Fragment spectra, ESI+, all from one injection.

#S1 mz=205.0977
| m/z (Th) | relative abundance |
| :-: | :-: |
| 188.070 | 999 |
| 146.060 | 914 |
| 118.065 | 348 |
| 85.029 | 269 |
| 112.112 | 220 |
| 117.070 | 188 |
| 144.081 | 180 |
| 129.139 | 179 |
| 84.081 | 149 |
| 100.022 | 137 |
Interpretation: Ion C11H13N2O2+, likely [M+H]+ of C11H12N2O2; structure open. Likely class: Carboxylic acids and derivatives. RT 0.7 min.
Candidates for C11H12N2O2 [M+H]+, with the chance of each: Tryptophan, NC(Cc1c[nH]c2ccccc12)C(=O)O: 38% | 2-(1H-indol-3-ylmethylamino)acetic acid, O=C(O)CNCc1c[nH]c2ccccc12: 3% | something else: 59%
Peak assignments: 84.081 = C5H10N+ loss of C6H3NO2 | 85.029 = C4H5O2+ loss of C7H8N2 | 117.070 = C9H9+ loss of C2H4N2O2 | 118.065 = C8H8N+ loss of C3H5NO2 | 144.081 = C10H10N+ loss of CH3NO2 | 146.060 = C9H8NO+ loss of C2H5NO | 188.070 = C11H10NO2+ loss of NH3

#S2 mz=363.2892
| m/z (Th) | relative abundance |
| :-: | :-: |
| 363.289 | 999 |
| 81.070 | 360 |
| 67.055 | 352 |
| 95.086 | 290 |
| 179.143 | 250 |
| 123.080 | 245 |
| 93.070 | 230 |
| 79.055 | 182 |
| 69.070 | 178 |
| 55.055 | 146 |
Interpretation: Level 3: related to FA 18:3 methyl ester, with +C4H6O (+70.0419 Da). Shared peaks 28, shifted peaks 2. So [M+H]+ of C23H38O3. The link is tentative. RT 3.3 min.
Peak assignments: 55.055 = C4H7+ | 67.055 = C5H7+ | 69.070 = C5H9+ | 79.055 = C6H7+ | 81.070 = C6H9+ | 93.070 = C7H9+ | 95.086 = C7H11+ | 123.080 = C8H11O+ | 179.143 = C12H19O+ loss of C11H20O2 | 363.289 = C23H39O3+ precursor

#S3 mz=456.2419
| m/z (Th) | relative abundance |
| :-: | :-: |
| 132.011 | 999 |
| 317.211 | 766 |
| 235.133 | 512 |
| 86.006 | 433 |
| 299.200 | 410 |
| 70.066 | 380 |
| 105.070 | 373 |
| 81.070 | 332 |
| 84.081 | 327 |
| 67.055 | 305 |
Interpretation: Composition C23H38NO6S+; not identified further. RT 2.5 min.
Peak assignments: 67.055 = C5H7+ | 70.066 = C4H8N+ | 81.070 = C6H9+ | 84.081 = C5H10N+ | 86.006 = C3H4NS+ | 105.070 = C8H9+ | 132.011 = C4H6NO2S+ | 235.133 = C14H19O3+ | 299.200 = C20H27O2+ loss of C3H11NO4S | 317.211 = C20H29O3+ loss of C3H9NO3S

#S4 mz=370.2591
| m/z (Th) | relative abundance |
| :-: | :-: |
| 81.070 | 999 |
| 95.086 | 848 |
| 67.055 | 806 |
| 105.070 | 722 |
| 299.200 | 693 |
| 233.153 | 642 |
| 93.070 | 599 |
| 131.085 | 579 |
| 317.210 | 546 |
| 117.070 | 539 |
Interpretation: Composition C20H36NO5+; not identified further. RT 2.7 min.
Peak assignments: 67.055 = C5H7+ | 81.070 = C6H9+ | 93.070 = C7H9+ | 95.086 = C7H11+ | 105.070 = C8H9+ | 117.070 = C9H9+ | 131.085 = C10H11+ | 299.200 = C20H27O2+ loss of H9NO3

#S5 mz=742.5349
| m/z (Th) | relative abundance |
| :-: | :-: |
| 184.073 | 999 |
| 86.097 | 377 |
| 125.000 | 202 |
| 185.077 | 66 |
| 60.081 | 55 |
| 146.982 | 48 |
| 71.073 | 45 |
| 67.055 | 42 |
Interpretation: [M+H]+ of PE 36:3, C41H76NO8P. RT 3.7 min.
Peak assignments: 60.081 = C3H10N+ | 67.055 = C5H7+ | 86.097 = C5H12N+ | 125.000 = C2H6O4P+ | 184.073 = C5H15NO4P+

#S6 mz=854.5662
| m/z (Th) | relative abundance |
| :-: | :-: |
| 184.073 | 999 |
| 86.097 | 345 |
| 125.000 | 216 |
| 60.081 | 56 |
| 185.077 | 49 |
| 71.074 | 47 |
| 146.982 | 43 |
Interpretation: Composition C48H82NNaO8P+; not identified further. Likely class: Glycerophospholipids. This ion alone may not settle the call. RT 3.9 min.
Peak assignments: 60.081 = C3H10N+ | 86.097 = C5H12N+ | 146.982 = C2H5NaO4P+

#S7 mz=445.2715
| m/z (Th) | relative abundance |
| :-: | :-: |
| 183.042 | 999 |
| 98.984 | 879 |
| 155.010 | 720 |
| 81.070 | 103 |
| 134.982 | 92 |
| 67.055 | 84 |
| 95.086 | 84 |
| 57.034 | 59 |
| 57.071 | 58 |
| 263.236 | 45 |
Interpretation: Composition C23H42O6P+; not identified further. This ion alone may not settle the call. RT 3.3 min.
Peak assignments: 57.034 = C3H5O+ | 57.071 = C4H9+ | 67.055 = C5H7+ | 81.070 = C6H9+ | 95.086 = C7H11+ | 98.984 = H4O4P+ | 155.010 = C3H8O5P+ | 183.042 = C5H12O5P+

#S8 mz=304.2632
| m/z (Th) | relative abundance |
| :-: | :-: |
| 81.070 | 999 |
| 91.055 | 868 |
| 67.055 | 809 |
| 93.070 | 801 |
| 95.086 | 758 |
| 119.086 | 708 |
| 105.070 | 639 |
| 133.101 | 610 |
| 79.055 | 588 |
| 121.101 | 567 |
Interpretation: Composition C20H34NO+; not identified further. RT 3.2 min.
Peak assignments: 67.055 = C5H7+ | 79.055 = C6H7+ | 81.070 = C6H9+ | 91.055 = C7H7+ | 93.070 = C7H9+ | 95.086 = C7H11+ | 105.070 = C8H9+ loss of C12H25NO | 119.086 = C9H11+ loss of C11H23NO | 121.101 = C9H13+ loss of C11H21NO | 133.101 = C10H13+ loss of C10H21NO

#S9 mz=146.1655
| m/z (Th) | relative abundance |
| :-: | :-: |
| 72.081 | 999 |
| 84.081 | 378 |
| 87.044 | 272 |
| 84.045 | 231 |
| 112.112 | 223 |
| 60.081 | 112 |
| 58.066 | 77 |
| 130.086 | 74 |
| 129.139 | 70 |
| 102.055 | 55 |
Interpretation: [M+H]+ of C7H19N3: spermidine, NCCCCNCCCN. Likely class: Organonitrogen compounds. RT 0.3 min.
Candidates for C7H19N3 [M+H]+, with the chance of each: spermidine, NCCCCNCCCN: 93% | something else: 7%
Peak assignments: 58.066 = C3H8N+ loss of C4H12N2 | 60.081 = C3H10N+ loss of C4H10N2 | 72.081 = C4H10N+ loss of C3H10N2 | 129.139 = C7H17N2+ loss of NH3

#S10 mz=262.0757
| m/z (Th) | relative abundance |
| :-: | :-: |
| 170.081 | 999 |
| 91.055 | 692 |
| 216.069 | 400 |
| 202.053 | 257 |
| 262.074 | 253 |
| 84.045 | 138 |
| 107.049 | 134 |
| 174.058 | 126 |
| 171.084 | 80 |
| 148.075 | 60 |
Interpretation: Composition C10H16NO5S+; not identified further. Likely class: Carboxylic acids and derivatives. RT 2.5 min.
Candidates for C10H17NO6S [M+H-H2O]+, with the chance of each: O=C(O)CCCC(NC(CCS)C(=O)O)C(=O)O: 6% | CSCCC(NC(CCC(=O)O)C(=O)O)C(=O)O: 4% | something else: 90%
Peak assignments: 84.045 = C4H6NO+ loss of C6H10O4S | 91.055 = C7H7+ loss of C3H9NO5S | 107.049 = C7H7O+ loss of C3H9NO4S | 148.075 = C9H10NO+ loss of CH6O4S | 170.081 = C8H12NO3+ loss of C2H4O2S | 174.058 = C7H12NO2S+ loss of C3H4O3 | 202.053 = C8H12NO3S+ loss of C2H4O2 | 216.069 = C9H14NO3S+ loss of CH2O2 | 262.074 = C10H16NO5S+ precursor

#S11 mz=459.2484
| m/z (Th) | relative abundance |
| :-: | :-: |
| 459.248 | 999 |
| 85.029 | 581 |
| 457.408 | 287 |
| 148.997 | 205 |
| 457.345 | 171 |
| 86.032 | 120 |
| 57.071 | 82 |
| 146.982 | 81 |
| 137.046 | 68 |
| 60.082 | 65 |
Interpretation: Composition C21H41NaO7P+; not identified further. This ion alone may not settle the call. RT 3.3 min.
Peak assignments: 57.071 = C4H9+ | 85.029 = C4H5O2+ | 146.982 = C2H5NaO4P+ | 148.997 = C2H7NaO4P+ | 459.248 = C21H41NaO7P+ precursor

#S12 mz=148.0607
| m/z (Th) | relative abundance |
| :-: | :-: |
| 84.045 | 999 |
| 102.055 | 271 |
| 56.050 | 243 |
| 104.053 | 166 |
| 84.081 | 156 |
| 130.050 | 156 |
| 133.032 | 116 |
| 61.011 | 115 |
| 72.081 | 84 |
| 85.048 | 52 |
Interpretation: Composition C5H10NO4+; not identified further. RT 0.4 min.
Peak assignments: 56.050 = C3H6N+ loss of C2H4O4 | 84.045 = C4H6NO+ loss of CH2O2 + H2O | 102.055 = C4H8NO2+ loss of CH2O2 | 130.050 = C5H8NO3+ loss of H2O

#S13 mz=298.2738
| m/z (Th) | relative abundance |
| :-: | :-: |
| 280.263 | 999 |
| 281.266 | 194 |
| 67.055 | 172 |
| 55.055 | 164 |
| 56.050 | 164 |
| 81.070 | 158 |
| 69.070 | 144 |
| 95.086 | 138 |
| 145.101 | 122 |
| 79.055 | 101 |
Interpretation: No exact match. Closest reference: SPB 17:1;O2 ([M+H]+ 286.2741), shifted by +12.0000 (+C). (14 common, 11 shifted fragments) So [M+H]+ of C18H35NO2. The scaffold is a hypothesis. RT 2.8 min.
Peak assignments: 55.055 = C4H7+ | 56.050 = C3H6N+ | 67.055 = C5H7+ | 69.070 = C5H9+ | 79.055 = C6H7+ | 81.070 = C6H9+ | 95.086 = C7H11+ | 280.263 = C18H34NO+ loss of H2O

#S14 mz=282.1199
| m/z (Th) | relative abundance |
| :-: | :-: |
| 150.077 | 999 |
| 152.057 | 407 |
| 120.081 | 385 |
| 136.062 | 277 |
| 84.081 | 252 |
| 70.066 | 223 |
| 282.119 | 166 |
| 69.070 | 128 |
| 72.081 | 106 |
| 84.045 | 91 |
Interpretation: Tentative composition C11H16N5O4+. Likely class: Purine nucleosides. RT 0.6 min.
Peak assignments: 69.070 = C5H9+ | 70.066 = C4H8N+ | 72.081 = C4H10N+ | 84.045 = C4H6NO+ loss of C7H10N4O3 | 84.081 = C5H10N+ loss of C6H6N4O4 | 120.081 = C8H10N+ loss of C3H6N4O4 | 136.062 = C5H6N5+ loss of C6H10O4 | 150.077 = C6H8N5+ loss of C5H8O4 | 152.057 = C5H6N5O+ loss of C6H10O3 | 282.119 = C11H16N5O4+ precursor

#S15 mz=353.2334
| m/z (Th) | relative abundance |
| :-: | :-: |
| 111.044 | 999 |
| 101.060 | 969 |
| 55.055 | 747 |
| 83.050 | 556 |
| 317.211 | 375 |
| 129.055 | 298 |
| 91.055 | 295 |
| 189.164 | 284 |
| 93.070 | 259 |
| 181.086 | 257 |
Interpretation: Composition C20H33O5+; not identified further. RT 2.5 min.
Peak assignments: 55.055 = C4H7+ | 83.050 = C5H7O+ | 91.055 = C7H7+ | 93.070 = C7H9+ | 101.060 = C5H9O2+ | 111.044 = C6H7O2+ | 129.055 = C6H9O3+ | 181.086 = C10H13O3+ loss of C10H20O2 | 189.164 = C14H21+ loss of C6H12O5 | 317.211 = C20H29O3+ loss of 2 H2O

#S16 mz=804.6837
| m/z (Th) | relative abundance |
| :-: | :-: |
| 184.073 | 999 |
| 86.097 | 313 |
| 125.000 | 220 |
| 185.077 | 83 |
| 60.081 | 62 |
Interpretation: Level 3: PC O-38:0 | C46H94NO7P | [M+H]+. Sum composition; the individual chains are not resolved. RT 3.6 min.
Peak assignments: 60.081 = C3H10N+ | 86.097 = C5H12N+ | 125.000 = C2H6O4P+ | 184.073 = C5H15NO4P+

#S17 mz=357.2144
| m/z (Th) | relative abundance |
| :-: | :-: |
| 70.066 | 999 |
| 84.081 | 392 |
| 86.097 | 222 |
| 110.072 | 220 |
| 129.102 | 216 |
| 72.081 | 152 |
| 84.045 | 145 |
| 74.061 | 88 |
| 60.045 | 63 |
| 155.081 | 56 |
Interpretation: Ion C16H29N4O5+, likely [M+H]+ of C16H28N4O5; structure open. RT 2.0 min.
Peak assignments: 60.045 = C2H6NO+ | 70.066 = C4H8N+ | 72.081 = C4H10N+ | 74.061 = C3H8NO+ | 84.045 = C4H6NO+ | 84.081 = C5H10N+ | 86.097 = C5H12N+ | 110.072 = C5H8N3+ | 129.102 = C6H13N2O+ | 155.081 = C7H11N2O2+

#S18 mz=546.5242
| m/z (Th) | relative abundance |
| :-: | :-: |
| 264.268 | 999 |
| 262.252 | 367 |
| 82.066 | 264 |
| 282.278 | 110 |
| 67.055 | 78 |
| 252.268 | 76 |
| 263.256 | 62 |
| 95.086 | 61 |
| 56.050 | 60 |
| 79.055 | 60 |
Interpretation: Fragments are those of a ceramide. Mass fits Cer 36:2;O2, C36H69NO3, as [M+H-H2O]+. Only the total of carbons and double bonds is known. RT 4.3 min.
Peak assignments: 56.050 = C3H6N+ | 67.055 = C5H7+ | 79.055 = C6H7+ | 82.066 = C5H8N+ | 95.086 = C7H11+ | 252.268 = C17H34N+ | 262.252 = C18H32N+

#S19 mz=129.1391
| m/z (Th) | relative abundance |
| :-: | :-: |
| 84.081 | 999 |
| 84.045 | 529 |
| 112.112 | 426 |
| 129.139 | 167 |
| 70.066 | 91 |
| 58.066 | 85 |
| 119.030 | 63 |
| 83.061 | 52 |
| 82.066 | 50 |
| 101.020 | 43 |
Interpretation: Composition C7H17N2+; not identified further. May be an in-source fragment. RT 0.3 min.
Peak assignments: 58.066 = C3H8N+ loss of C4H9N | 70.066 = C4H8N+ loss of C3H9N | 84.081 = C5H10N+ loss of C2H7N | 112.112 = C7H14N+ loss of NH3 | 129.139 = C7H17N2+ precursor

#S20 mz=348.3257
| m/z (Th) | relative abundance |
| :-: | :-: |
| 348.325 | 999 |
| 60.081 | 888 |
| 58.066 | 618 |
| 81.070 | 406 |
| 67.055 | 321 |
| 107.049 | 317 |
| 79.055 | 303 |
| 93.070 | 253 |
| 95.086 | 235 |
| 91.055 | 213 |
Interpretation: The ion is best explained as C23H42NO+. RT 3.1 min.
Peak assignments: 58.066 = C3H8N+ | 60.081 = C3H10N+ | 67.055 = C5H7+ | 79.055 = C6H7+ | 81.070 = C6H9+ | 91.055 = C7H7+ | 93.070 = C7H9+ | 95.086 = C7H11+ | 107.049 = C7H7O+ | 348.325 = C23H42NO+ precursor

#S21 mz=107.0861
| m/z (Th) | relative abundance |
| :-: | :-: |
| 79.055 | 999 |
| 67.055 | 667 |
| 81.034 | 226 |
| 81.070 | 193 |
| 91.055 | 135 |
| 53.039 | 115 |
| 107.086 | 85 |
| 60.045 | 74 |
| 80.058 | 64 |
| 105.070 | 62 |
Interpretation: Composition C8H11+; not identified further. RT 0.2 min.
Peak assignments: 53.039 = C4H5+ loss of C4H6 | 67.055 = C5H7+ loss of C3H4 | 79.055 = C6H7+ loss of C2H4 | 81.070 = C6H9+ loss of C2H2 | 91.055 = C7H7+ loss of CH4 | 107.086 = C8H11+ precursor

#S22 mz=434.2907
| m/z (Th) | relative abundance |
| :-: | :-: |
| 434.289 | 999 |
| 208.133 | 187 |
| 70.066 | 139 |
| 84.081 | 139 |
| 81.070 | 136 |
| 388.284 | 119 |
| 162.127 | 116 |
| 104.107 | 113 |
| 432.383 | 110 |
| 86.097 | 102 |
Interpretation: Precursor ion composition C25H40NO5+; no structure assigned. RT 2.6 min.
Peak assignments: 70.066 = C4H8N+ | 81.070 = C6H9+ | 84.081 = C5H10N+ | 86.097 = C5H12N+ | 104.107 = C5H14NO+ | 162.127 = C11H16N+ | 208.133 = C12H18NO2+ | 388.284 = C24H38NO3+ loss of CH2O2 | 434.289 = C25H40NO5+ precursor

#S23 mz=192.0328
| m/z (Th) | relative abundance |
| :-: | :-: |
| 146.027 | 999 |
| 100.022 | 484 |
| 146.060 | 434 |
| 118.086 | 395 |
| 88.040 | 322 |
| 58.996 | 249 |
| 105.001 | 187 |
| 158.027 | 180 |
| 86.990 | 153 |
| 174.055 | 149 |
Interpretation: Ion C6H10NO4S+, likely [M+H]+ of C6H9NO4S; structure open. Likely class: Carboxylic acids and derivatives. RT 0.4 min.
Candidates for C6H9NO4S [M+H]+, with the chance of each: 2-methyl-1,3-thiazolidine-2,4-dicarboxylic acid, CC1(C(=O)O)NC(C(=O)O)CS1: 30% | 2-(carboxymethyl)-1,3-thiazolidine-4-carboxylic acid, O=C(O)CC1NC(C(=O)O)CS1: 12% | thiomorpholine-3,5-dicarboxylic acid, O=C(O)C1CSCC(C(=O)O)N1: 9% | thiomorpholine-2,5-dicarboxylic acid, O=C(O)C1CSC(C(=O)O)CN1: 5% | something else: 44%
Peak assignments: 58.996 = C2H3S+ loss of C4H7NO4 | 86.990 = C3H3OS+ loss of C3H7NO3 | 88.040 = C3H6NO2+ loss of C3H4O2S | 100.022 = C4H6NS+ loss of C2H4O4 | 105.001 = C3H5O2S+ loss of C3H5NO2 | 146.027 = C5H8NO2S+ loss of CH2O2

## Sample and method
Sample origin: Mus musculus
Instrument: Q Exactive Plus
Study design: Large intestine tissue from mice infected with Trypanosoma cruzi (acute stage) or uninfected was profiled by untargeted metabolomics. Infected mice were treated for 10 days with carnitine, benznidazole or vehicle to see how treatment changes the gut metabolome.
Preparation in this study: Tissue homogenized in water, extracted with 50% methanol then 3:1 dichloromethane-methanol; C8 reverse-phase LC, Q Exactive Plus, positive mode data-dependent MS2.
Intestine segment position: B
Material: large intestine tissue
Time: 10 days of treatment
Treatment: benznidazole
Health: acute Chagas disease (T. cruzi infected)
Dataset: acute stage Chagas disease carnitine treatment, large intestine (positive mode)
